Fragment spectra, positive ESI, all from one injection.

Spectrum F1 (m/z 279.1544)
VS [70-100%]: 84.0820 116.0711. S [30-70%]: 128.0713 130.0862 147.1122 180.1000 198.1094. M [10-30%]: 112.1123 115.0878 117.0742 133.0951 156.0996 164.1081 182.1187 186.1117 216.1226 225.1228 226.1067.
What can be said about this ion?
Ion C11H23N2O6+, likely [M+H]+ of C11H22N2O6; structure open. Eluted at 0.2 min.
Fragment ions: 226.1067 = C11H16NO4+ | 225.1228 = C11H17N2O3+ | 216.1226 = C10H18NO4+ | 186.1117 = C9H16NO3+ | 147.1122 = C6H15N2O2+ | 130.0862 = C6H12NO2+ | 128.0713 = C6H10NO2+ | 116.0711 = C5H10NO2+ | 112.1123 = C7H14N+
Structure candidates for C11H22N2O6 [M+H]+, most likely first: NC(CCCCNCC(=O)C(O)C(O)CO)C(=O)O (33%) | NC(CCCCNCC1(O)OCC(O)C1O)C(=O)O (26%) | something else (41%)

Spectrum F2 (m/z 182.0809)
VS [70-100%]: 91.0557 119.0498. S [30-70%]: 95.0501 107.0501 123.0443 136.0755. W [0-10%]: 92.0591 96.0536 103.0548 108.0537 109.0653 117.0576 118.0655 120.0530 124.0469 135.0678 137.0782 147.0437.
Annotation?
Neutral formula C9H11NO3 ([M+H]+); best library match Tyrosine, SMILES NC(Cc1ccc(O)cc1)C(=O)O. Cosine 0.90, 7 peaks. Eluted at 0.3 min.
Fragment ions: 136.0755 = C8H10NO+ tyrosine immonium | 123.0443 = C7H7O2+ | 119.0498 = C8H7O+ | 107.0501 = C7H7O+ hydroxybenzyl | 95.0501 = C6H7O+ from *c1ccc(O)cc1

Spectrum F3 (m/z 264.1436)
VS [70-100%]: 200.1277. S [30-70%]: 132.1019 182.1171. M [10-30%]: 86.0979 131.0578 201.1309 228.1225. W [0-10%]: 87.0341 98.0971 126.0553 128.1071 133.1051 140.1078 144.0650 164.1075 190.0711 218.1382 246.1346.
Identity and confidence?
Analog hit: a known compound | CC(C)(C)C(N)C(=O)OCC(=O)C(O)C(O)C(O)CO | [M+H]+ | delta -30.0106 | -CH2O. Likely C11H21NO6, observed as [M+H]+. The formula is firmer than the structure. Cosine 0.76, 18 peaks. Eluted at 0.4 min.
Fragment ions: 246.1346 = C11H20NO5+ | 228.1225 = C11H18NO4+ | 218.1382 = C10H20NO4+ | 200.1277 = C10H18NO3+ | 182.1171 = C10H16NO2+ | 164.1075 = C10H14NO+ | 140.1078 = C8H14NO+ | 132.1019 = C6H14NO2+ | 128.1071 = C7H14NO+ | 126.0553 = C6H8NO2+ | 98.0971 = C6H12N+

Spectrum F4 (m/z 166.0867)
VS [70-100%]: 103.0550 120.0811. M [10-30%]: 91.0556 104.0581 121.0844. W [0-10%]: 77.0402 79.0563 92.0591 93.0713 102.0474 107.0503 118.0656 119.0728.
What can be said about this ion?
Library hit: Phenylalanine; C9H11NO2; [M+H]+; NC(Cc1ccccc1)C(=O)O. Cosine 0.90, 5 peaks. Eluted at 0.5 min.
Fragment ions: 120.0811 = C8H10N+ phenylalanine immonium | 103.0550 = C8H7+

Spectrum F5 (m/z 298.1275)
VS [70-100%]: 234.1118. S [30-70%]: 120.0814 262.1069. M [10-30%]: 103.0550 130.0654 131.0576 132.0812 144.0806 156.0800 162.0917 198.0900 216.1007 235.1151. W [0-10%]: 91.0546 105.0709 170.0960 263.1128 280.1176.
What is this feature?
Ion C14H20NO6+, likely [M+H]+ of C14H19NO6; structure open. Eluted at 0.5 min.
Fragment ions: 280.1176 = C14H18NO5+ | 262.1069 = C14H16NO4+ | 234.1118 = C13H16NO3+ | 170.0960 = C12H12N+ | 162.0917 = C10H12NO+ | 156.0800 = C11H10N+ | 144.0806 = C10H10N+ | 132.0812 = C9H10N+ | 130.0654 = C9H8N+ | 120.0814 = C8H10N+ | 103.0550 = C8H7+ | 91.0546 = C7H7+
Structure candidates for C14H19NO6 [M+H]+, most likely first: O=C(O)C(Cc1ccccc1)NCC1(O)OCC(O)C1O (28%) | O=CC(NC(Cc1ccccc1)C(=O)O)C(O)C(O)CO (in silico) (5%) | O=C(O)C(Cc1ccccc1)N=CC(O)C(O)C(O)CO (in silico) (3%) | something else (64%)

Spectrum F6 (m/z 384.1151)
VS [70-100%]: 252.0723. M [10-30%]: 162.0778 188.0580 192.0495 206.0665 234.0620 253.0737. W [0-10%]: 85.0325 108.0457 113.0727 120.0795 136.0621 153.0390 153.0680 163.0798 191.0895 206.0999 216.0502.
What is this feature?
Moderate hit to S-N6-succinyladenosine, O=C(O)CC(Nc1ncnc2c1ncn2C1OC(CO)C(O)C1O)C(=O)O; C14H17N5O8 as [M+H]+. The formula is firmer than the structure. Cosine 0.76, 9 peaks. Eluted at 0.6 min.
Fragment ions: 252.0723 = C9H10N5O4+ | 234.0620 = C9H8N5O3+ | 216.0502 = C8H10NO6+ | 192.0495 = C6H10NO6+ | 188.0580 = C10H8N2O2+• | 162.0778 = C7H8N5+ | 136.0621 = C5H6N5+

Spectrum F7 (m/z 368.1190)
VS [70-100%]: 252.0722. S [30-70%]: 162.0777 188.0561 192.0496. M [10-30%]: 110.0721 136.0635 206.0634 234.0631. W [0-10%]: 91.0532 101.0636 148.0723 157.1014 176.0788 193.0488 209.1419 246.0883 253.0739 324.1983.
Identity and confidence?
Ion C14H18N5O7+, likely [M+H]+ of C14H17N5O7; structure open. Eluted at 0.7 min.
Fragment ions: 252.0722 = C9H10N5O4+ | 246.0883 = C12H12N3O3+ | 193.0488 = C10H9O4+ | 192.0496 = C6H10NO6+ | 188.0561 = C8H6N5O+ | 162.0777 = C7H8N5+ | 148.0723 = C4H10N3O3+ | 136.0635 = C7H8N2O+• | 110.0721 = C5H8N3+ | 91.0532 = C7H7+
Structure candidates for C14H17N5O7 [M+H]+, most likely first: O=C(O)CC(Nc1ncnc2c1ncn2C1CC(O)C(CO)O1)C(=O)O (in silico) (23%) | something else (77%)

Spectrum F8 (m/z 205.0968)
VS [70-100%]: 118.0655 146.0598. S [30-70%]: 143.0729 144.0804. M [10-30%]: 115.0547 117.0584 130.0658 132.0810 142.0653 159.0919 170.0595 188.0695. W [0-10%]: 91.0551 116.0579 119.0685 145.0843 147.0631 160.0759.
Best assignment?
Neutral formula C11H12N2O2 ([M+H]+); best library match Tryptophan, SMILES C(=O)(O)C(N)Cc1c[nH]c2ccccc12. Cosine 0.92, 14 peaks. Eluted at 0.8 min.
Fragment ions: 170.0595 = C11H8NO+ | 159.0919 = C10H11N2+ tryptophan immonium | 146.0598 = C9H8NO+ | 144.0804 = C10H10N+ | 143.0729 = C10H9N+• | 142.0653 = C10H8N+ | 132.0810 = C9H10N+ from *Cc1c[nH]c2ccccc12 | 130.0658 = C9H8N+ indolylmethyl (quinolinium) | 118.0655 = C8H8N+ from *c1c[nH]c2ccccc12 | 115.0547 = C9H7+ | 91.0551 = C7H7+

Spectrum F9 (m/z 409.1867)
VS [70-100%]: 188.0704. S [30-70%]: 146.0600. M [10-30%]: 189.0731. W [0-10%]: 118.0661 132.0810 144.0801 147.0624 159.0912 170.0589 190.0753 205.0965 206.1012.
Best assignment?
Composition C22H25N4O4+; not identified further. Class: Indoles and derivatives. Eluted at 0.8 min.
Fragment ions: 205.0965 = C11H13N2O2+ | 188.0704 = C11H10NO2+ | 159.0912 = C10H11N2+ | 146.0600 = C9H8NO+ | 144.0801 = C10H10N+
Structure candidates for C11H12N2O2 [2M+H]+, most likely first: Tryptophan, NC(Cc1c[nH]c2ccccc12)C(=O)O (30%) | something else (70%)

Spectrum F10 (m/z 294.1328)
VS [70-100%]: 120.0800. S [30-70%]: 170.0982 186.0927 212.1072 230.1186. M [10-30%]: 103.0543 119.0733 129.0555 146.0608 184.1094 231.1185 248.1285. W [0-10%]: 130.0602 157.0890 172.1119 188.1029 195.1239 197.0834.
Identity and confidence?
Ion C15H20NO5+, likely [M+H]+ of C15H19NO5; structure open. Eluted at 1.2 min.
Fragment ions: 248.1285 = C14H18NO3+ | 212.1072 = C14H14NO+ | 172.1119 = C12H14N+ | 146.0608 = C9H8NO+ | 129.0555 = C6H9O3+ | 120.0800 = C8H10N+ | 119.0733 = C8H9N+• | 103.0543 = C8H7+
Structure candidates for C15H19NO5 [M+H]+, most likely first: CC(=O)C(CCC(=O)O)NC(Cc1ccccc1)C(=O)O (in silico) (17%) | something else (83%)

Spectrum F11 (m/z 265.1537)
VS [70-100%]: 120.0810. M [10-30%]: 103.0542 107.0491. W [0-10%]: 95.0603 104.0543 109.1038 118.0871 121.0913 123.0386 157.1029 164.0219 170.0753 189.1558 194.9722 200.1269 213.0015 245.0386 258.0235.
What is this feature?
Ion C14H21N2O3+, likely [M+H]+ of C14H20N2O3; structure open. Eluted at 1.4 min.
Fragment ions: 120.0810 = C8H10N+ | 118.0871 = C5H12NO2+ | 107.0491 = C7H7O+ | 103.0542 = C8H7+ | 95.0603 = C5H7N2+

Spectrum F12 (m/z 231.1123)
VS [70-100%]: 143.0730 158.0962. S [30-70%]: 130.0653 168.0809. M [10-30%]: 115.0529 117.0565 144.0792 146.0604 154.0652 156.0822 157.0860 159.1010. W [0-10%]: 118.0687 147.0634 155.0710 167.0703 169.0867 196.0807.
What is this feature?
Tetrahydroharman-3-carboxylic acid, CC1NC(C(=O)O)Cc2c1[nH]c1ccccc21 or a close isomer (C13H14N2O2, [M+H]+). Eluted at 1.6 min.
Fragment ions: 168.0809 = C12H10N+ | 158.0962 = C11H12N+ | 154.0652 = C11H8N+ | 146.0604 = C9H8NO+ | 143.0730 = C10H9N+• | 130.0653 = C9H8N+ | 117.0565 = C8H7N+•
Structure candidates for C13H14N2O2 [M+H]+, most likely first: Tetrahydroharman-3-carboxylic acid, CC1NC(C(=O)O)Cc2c1[nH]c1ccccc21 (48%) | CC1c2c([nH]c3ccccc23)CNC1C(=O)O (4%) | something else (48%)

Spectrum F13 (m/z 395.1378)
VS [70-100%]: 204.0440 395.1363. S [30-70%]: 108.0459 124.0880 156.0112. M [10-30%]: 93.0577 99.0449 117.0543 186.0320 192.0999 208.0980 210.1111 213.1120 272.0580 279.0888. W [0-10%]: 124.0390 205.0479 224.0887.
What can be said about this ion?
Ion C17H23N4O5S+, likely [M+H]+ of C17H22N4O5S; structure open. Eluted at 2.7 min.
Fragment ions: 395.1363 = precursor | 272.0580 = C11H14NO5S+ | 213.1120 = C11H17O4+ | 210.1111 = C9H14N4O2+• | 186.0320 = C11H6O3+• | 156.0112 = C6H6NO2S+ | 124.0390 = C6H6NO2+ | 117.0543 = C5H9O3+ | 99.0449 = C5H7O2+ | 93.0577 = C6H7N+•
Structure candidates for C17H22N4O5S [M+H]+, most likely first: Cc1cc(C)nc(NS(=O)(=O)c2ccc(NC3CC(O)C(CO)O3)cc2)n1 (in silico) (17%) | something else (83%)

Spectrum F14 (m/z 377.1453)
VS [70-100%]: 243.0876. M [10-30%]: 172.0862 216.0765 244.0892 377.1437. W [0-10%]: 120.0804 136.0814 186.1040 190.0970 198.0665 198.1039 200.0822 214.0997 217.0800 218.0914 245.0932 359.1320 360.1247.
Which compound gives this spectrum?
Formula C17H20N4O6, ion [M+H]+. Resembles Riboflavin (n1(CC(O)C(O)C(O)CO)c2nc(=O)nc(O)c-2nc2cc(C)c(C)cc21) but not peak for peak; possibly an isomer. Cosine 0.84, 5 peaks. Eluted at 2.8 min.
Fragment ions: 377.1437 = precursor | 243.0876 = C12H11N4O2+ | 200.0822 = C11H10N3O+ | 198.0665 = C11H8N3O+ | 172.0862 = C10H10N3+

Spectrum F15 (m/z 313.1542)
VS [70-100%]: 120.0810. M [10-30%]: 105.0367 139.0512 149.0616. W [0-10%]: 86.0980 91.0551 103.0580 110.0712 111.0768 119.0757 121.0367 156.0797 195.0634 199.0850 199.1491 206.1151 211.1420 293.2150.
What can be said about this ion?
Ion C18H21N2O3+, likely [M+H]+ of C18H20N2O3; structure open. Eluted at 3.1 min.
Fragment ions: 139.0512 = C6H7N2O2+ | 120.0810 = C8H10N+
Structure candidates for C18H20N2O3 [M+H]+, most likely first: Phe-Phe, NC(Cc1ccccc1)C(=O)NC(Cc1ccccc1)C(=O)O (38%) | something else (62%)

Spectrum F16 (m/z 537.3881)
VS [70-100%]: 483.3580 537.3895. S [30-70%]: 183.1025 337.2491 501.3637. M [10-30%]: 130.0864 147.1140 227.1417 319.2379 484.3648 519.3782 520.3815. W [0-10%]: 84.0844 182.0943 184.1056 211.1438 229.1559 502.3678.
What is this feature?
Ion C30H53N2O6+, likely [M+H]+ of C30H52N2O6; structure open. Eluted at 4.3 min.
Fragment ions: 537.3895 = precursor | 519.3782 = C30H51N2O5+ | 484.3648 = C27H50NO6+ | 483.3580 = C30H47N2O3+ | 337.2491 = C19H33N2O3+ | 319.2379 = C19H31N2O2+ | 211.1438 = C11H19N2O2+ | 183.1025 = C10H15O3+ | 182.0943 = C10H14O3+• | 130.0864 = C6H12NO2+
Structure candidates for C30H52N2O6 [M+H]+, most likely first: Lys-CA, CC(CCC(=O)NC(CCCCN)C(=O)O)C1CCC2C3C(O)CC4CC(O)CCC4(C)C3CC(O)C12C (30%) | CC(CCC(=O)NC(CCCCN)C(=O)O)C1CCC2C3CC(O)C4CC(O)CCC4(C)C3CC(O)C12C (in silico) (5%) | something else (65%)

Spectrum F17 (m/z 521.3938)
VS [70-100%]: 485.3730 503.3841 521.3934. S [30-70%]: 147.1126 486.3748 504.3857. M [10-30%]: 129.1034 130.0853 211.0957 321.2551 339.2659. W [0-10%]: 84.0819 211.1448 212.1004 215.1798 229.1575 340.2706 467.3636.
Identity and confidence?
Level 2: Lys-DCA | C30H52N2O5 | [M+H]+ | CC(CCC(=O)NC(CCCCN)C(=O)O)C1CCC2C3CCC4CC(O)CCC4(C)C3CC(O)C12C The spectrum does not separate it from Lys-CDCA (CC(CCC(=O)NC(CCCCN)C(=O)O)C1CCC2C3C(O)CC4CC(O)CCC4(C)C3CCC12C). Eluted at 4.8 min.
Fragment ions: 521.3934 = precursor | 503.3841 = C30H51N2O4+ | 485.3730 = C30H49N2O3+ | 467.3636 = C30H47N2O2+ | 215.1798 = C16H23+ | 211.1448 = C11H19N2O2+ | 147.1126 = C6H15N2O2+ | 130.0853 = C6H12NO2+

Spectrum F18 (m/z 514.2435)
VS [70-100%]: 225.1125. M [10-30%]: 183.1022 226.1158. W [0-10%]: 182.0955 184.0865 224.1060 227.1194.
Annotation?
Unassigned. Eluted at 4.8 min.

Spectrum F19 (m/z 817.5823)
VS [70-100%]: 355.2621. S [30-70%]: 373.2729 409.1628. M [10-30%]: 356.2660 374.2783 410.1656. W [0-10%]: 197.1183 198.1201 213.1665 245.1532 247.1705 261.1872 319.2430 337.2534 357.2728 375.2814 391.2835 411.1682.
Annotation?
Composition C48H81O10+; not identified further. Eluted at 5.2 min.
Fragment ions: 409.1628 = C24H25O6+ | 373.2729 = C24H37O3+ | 355.2621 = C24H35O2+ | 337.2534 = C24H33O+
Structure candidates for C24H40O5 [2M+H]+, most likely first: cholic acid, CC(CCC(=O)O)C1CCC2C3C(O)CC4CC(O)CCC4(C)C3CC(O)C12C (30%) | avicholic acid, CC(CCC(=O)O)C1C(O)CC2C3C(O)CC4CC(O)CCC4(C)C3CCC21C (6%) | 1,3,12-Trihydroxycholan-24-oic acid, CC(CCC(=O)O)C1CCC2C3CCC4CC(O)CC(O)C4(C)C3CC(O)C12C (5%) | Cygnocholic acid, CC(CCC(=O)O)C1CC(O)C2C3C(O)CC4CC(O)CCC4(C)C3CCC12C (4%) | 6a,12a-Dihydroxylithocholic acid, CC(CCC(=O)O)C1CCC2C3CC(O)C4CC(O)CCC4(C)C3CC(O)C12C (3%) | something else (52%)

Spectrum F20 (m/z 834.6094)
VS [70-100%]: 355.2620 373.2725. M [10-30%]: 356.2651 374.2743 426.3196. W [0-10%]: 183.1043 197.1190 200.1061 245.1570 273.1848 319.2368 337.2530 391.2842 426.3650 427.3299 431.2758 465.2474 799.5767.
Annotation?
Composition C48H84NO10+; not identified further. Eluted at 5.2 min.
Fragment ions: 426.3196 = C24H44NO5+ | 373.2725 = C24H37O3+ | 355.2620 = C24H35O2+

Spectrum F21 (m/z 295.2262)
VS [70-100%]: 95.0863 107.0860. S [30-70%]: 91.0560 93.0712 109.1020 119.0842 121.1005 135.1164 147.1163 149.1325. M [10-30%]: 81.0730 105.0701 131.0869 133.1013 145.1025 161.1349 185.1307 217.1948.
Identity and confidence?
Composition C18H31O3+; not identified further. Eluted at 5.4 min.
Fragment ions: 217.1948 = C16H25+ | 149.1325 = C11H17+ | 147.1163 = C11H15+ | 135.1164 = C10H15+ | 133.1013 = C10H13+ | 121.1005 = C9H13+ | 109.1020 = C8H13+ | 107.0860 = C8H11+ | 105.0701 = C8H9+ | 95.0863 = C7H11+

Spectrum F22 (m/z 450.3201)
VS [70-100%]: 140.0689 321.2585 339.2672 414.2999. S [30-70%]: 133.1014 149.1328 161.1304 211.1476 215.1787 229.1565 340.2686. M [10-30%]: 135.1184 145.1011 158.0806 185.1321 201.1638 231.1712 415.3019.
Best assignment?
C26H43NO5, [M+H]+: glycodeoxycholic acid or an isomer (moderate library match). CC(CCC(=O)NCC(=O)O)C1CCC2C3CCC4CC(O)CCC4(C)C3CC(O)C12C. Eluted at 5.4 min.
Fragment ions: 414.2999 = C26H40NO3+ | 339.2672 = C24H35O+ | 321.2585 = C24H33+ | 215.1787 = C16H23+ | 211.1476 = C16H19+ | 201.1638 = C15H21+ | 185.1321 = C14H17+ | 158.0806 = C7H12NO3+ | 149.1328 = C11H17+ | 145.1011 = C11H13+ | 133.1014 = C10H13+

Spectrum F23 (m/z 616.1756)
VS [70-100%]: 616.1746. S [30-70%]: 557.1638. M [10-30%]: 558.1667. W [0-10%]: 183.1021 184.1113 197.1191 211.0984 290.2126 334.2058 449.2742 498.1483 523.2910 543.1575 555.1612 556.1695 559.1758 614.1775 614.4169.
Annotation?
No confident match or formula. Eluted at 5.6 min.

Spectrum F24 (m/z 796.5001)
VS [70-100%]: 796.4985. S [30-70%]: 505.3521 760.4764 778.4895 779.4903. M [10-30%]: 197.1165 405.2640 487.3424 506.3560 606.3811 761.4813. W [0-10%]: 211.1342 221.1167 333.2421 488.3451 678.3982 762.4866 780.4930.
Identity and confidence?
No confident match or formula. Eluted at 6.1 min.

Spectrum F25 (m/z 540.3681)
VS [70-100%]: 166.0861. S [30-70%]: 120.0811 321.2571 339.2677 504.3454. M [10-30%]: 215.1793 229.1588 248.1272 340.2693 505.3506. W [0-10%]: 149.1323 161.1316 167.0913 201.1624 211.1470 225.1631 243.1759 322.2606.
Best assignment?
Putatively Phe-DCA (C33H49NO5, [M+H]+): CC(CCC(=O)NC(Cc1ccccc1)C(=O)O)C1CCC2C3CCC4CC(O)CCC4(C)C3CC(O)C12C Could also be Phenylalanine conjugated chenodeoxycholic acid (CC(CCC(=O)NC(Cc1ccccc1)C(=O)O)C1CCC2C3C(O)CC4CC(O)CCC4(C)C3CCC12C). Eluted at 6.3 min.
Fragment ions: 504.3454 = C33H46NO3+ | 339.2677 = C24H35O+ | 321.2571 = C24H33+ | 248.1272 = C14H18NO3+ | 229.1588 = C16H21O+ | 225.1631 = C17H21+ | 215.1793 = C16H23+ | 166.0861 = C9H12NO2+ | 161.1316 = C12H17+ | 149.1323 = C11H17+ | 120.0811 = C8H10N+

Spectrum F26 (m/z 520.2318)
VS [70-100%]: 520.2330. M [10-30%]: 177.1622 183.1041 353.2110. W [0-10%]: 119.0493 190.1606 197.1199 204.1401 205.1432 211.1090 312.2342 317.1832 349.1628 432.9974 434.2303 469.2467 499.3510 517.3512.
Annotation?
No annotation. Eluted at 6.5 min.

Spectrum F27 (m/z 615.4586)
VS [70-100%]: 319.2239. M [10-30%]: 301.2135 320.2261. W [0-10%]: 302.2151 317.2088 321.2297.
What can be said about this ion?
Composition C36H64NaO6+; not identified further. Class: Fatty Acyls. Eluted at 6.5 min.
Fragment ions: 319.2239 = C18H32NaO3+ | 301.2135 = C18H30NaO2+

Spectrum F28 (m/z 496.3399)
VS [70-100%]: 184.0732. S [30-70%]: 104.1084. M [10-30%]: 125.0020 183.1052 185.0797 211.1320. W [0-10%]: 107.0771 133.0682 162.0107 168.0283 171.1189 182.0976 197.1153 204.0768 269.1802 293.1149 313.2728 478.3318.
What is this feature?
Level 3: LPC 16:0 | C24H50NO7P | [M+H]+. Eluted at 6.6 min.
Fragment ions: 211.1320 = C12H19O3+ | 184.0732 = C5H15NO4P+ | 183.1052 = C13H13N+•

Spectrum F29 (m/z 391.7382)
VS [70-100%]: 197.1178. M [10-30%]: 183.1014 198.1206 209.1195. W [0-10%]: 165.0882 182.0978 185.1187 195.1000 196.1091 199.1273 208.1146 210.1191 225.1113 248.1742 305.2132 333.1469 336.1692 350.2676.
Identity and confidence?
Unassigned. Eluted at 6.6 min.

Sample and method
Species: Mus musculus
Acquired on: impact
Study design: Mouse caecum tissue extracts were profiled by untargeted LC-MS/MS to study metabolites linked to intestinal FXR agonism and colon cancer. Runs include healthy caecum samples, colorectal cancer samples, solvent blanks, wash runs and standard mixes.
Material: caecum tissue
Method: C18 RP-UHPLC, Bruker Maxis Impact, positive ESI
Health: healthy
Extract: methanol-water (1:1)
Dataset: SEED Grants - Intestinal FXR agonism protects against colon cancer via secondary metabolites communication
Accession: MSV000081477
